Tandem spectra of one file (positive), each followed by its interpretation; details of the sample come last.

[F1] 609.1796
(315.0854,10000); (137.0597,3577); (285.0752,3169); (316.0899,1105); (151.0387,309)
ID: Composition C28H33O15+; not identified further. Confidence 0.98. RT = 8.7 min.
Ranked candidates for C28H32O15 [M+H]+: Kakkalide, COc1ccc(-c2coc3cc(OC4OC(COC5OCC(O)C(O)C5O)C(O)C(O)C4O)c(OC)c(O)c3c2=O)cc1 (0.10); COc1ccc(-c2cc(=O)c3c(O)c(OC)c(OC4OC(COC5OCC(O)C(O)C5O)C(O)C(O)C4O)cc3o2)cc1 (0.07); COc1ccc(-c2cc(=O)c3c(O)c(OC4OC(CO)C(O)C(O)C4OC4OCC(O)C(O)C4O)c(OC)cc3o2)cc1 (0.04); something else (0.79)
Peak formulas, by exact mass: 137.0597 C8H9O2+; 285.0752 C16H13O5+; 315.0854 C17H15O6+

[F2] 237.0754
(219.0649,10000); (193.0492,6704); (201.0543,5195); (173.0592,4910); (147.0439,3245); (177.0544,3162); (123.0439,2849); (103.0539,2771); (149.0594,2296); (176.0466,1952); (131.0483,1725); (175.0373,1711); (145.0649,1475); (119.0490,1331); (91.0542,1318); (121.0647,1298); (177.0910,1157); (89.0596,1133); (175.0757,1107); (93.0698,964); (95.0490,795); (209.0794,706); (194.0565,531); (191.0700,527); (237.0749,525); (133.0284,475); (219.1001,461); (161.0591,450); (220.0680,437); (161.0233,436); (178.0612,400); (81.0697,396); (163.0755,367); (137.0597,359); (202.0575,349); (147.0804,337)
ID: Composition C12H13O5+; not identified further. Confidence 1.00. RT = 8.7 min.
Peak formulas, by exact mass: 89.0596 C4H9O2+; 91.0542 C7H7+; 93.0698 C7H9+; 95.0490 C6H7O+; 103.0539 C8H7+; 119.0490 C8H7O+; 121.0647 C8H9O+; 123.0439 C7H7O2+; 131.0483 C9H7O+; 133.0284 C8H5O2+; 145.0649 C10H9O+ loss of C2H4O4; 147.0439 C9H7O2+ loss of C3H6O3; 149.0594 C9H9O2+ loss of C3H4O3; 161.0233 C9H5O3+ loss of C3H8O2; 161.0591 C10H9O2+ loss of C2H4O3; 173.0592 C11H9O2+ loss of CH2O2 + H2O; 175.0757 C11H11O2+ loss of CH2O3; 176.0466 C10H8O3+•; 177.0544 C10H9O3+ loss of C2H4O2; 191.0700 C11H11O3+ loss of CH2O2; 193.0492 C10H9O4+ loss of C2H4O; 201.0543 C12H9O3+ loss of 2 H2O; 219.0649 C12H11O4+ loss of H2O; 237.0749 C12H13O5+ precursor

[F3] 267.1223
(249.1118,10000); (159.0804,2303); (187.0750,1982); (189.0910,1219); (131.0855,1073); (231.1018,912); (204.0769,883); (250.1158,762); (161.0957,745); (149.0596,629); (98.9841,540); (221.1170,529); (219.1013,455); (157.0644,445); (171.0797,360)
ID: C14H19O5+; most likely C14H18O5 as [M+H]+. No structure assigned. Confidence 0.93. RT = 8.7 min.
Peak formulas, by exact mass: 131.0855 C10H11+; 149.0596 C9H9O2+; 157.0644 C11H9O+; 159.0804 C11H11O+; 161.0957 C11H13O+; 187.0750 C12H11O2+ loss of C2H8O3; 189.0910 C12H13O2+ loss of C2H6O3; 219.1013 C13H15O3+ loss of CH4O2; 221.1170 C13H17O3+ loss of CH2O2; 231.1018 C14H15O3+ loss of 2 H2O; 249.1118 C14H17O4+ loss of H2O

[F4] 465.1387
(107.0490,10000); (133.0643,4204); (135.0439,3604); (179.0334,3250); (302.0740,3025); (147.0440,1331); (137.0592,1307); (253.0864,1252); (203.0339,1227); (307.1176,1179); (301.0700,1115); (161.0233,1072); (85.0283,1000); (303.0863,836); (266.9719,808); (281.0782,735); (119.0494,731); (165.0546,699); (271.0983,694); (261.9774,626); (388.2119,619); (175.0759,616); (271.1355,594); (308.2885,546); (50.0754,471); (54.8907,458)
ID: C22H25O11+; most likely C22H24O11 as [M+H]+. No structure assigned. Confidence 0.94. RT = 8.7 min.
Peak formulas, by exact mass: 85.0283 C4H5O2+; 107.0490 C7H7O+; 119.0494 C8H7O+; 133.0643 C9H9O+; 135.0439 C8H7O2+; 137.0592 C8H9O2+; 147.0440 C9H7O2+; 161.0233 C9H5O3+; 165.0546 C9H9O3+; 175.0759 C11H11O2+; 179.0334 C9H7O4+; 203.0339 C11H7O4+; 253.0864 C16H13O3+; 301.0700 C16H13O6+; 303.0863 C16H15O6+; 307.1176 C16H19O6+

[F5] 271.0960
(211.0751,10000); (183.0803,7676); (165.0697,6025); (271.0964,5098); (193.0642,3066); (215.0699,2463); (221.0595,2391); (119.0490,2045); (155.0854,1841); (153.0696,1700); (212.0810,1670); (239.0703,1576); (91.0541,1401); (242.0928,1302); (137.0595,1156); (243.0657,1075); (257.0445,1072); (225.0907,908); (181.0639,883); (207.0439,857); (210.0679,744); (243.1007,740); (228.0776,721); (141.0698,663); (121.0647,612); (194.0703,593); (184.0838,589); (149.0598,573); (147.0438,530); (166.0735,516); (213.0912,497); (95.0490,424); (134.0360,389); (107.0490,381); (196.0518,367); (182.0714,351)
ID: Composition C16H15O4+; not identified further. Confidence 1.00. RT = 8.7 min.
Peak formulas, by exact mass: 91.0541 C7H7+; 95.0490 C6H7O+; 119.0490 C8H7O+; 121.0647 C8H9O+; 137.0595 C8H9O2+; 141.0698 C11H9+; 147.0438 C9H7O2+; 149.0598 C9H9O2+; 153.0696 C12H9+; 155.0854 C12H11+; 165.0697 C13H9+; 181.0639 C13H9O+ loss of C3H6O3; 183.0803 C13H11O+ loss of C3H4O3; 193.0642 C14H9O+ loss of C2H6O3; 211.0751 C14H11O2+ loss of C2H4O2; 213.0912 C14H13O2+ loss of C2H2O2; 215.0699 C13H11O3+ loss of C3H4O; 221.0595 C15H9O2+ loss of CH6O2; 225.0907 C15H13O2+ loss of CH2O2; 239.0703 C15H11O3+ loss of CH4O; 242.0928 C15H14O3+•; 243.0657 C14H11O4+ loss of C2H4; 243.1007 C15H15O3+ loss of CO; 271.0964 C16H15O4+ precursor

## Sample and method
Listed for the study as a whole: Aspergillaceae sp., Meruliaceae sp.
Instrument: Q Exactive Plus
Preparation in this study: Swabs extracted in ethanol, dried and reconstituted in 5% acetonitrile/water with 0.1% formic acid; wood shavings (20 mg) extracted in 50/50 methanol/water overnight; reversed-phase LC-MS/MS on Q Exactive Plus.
This injection: material: unwetted wood shavings; extract: 50/50 methanol/water
Data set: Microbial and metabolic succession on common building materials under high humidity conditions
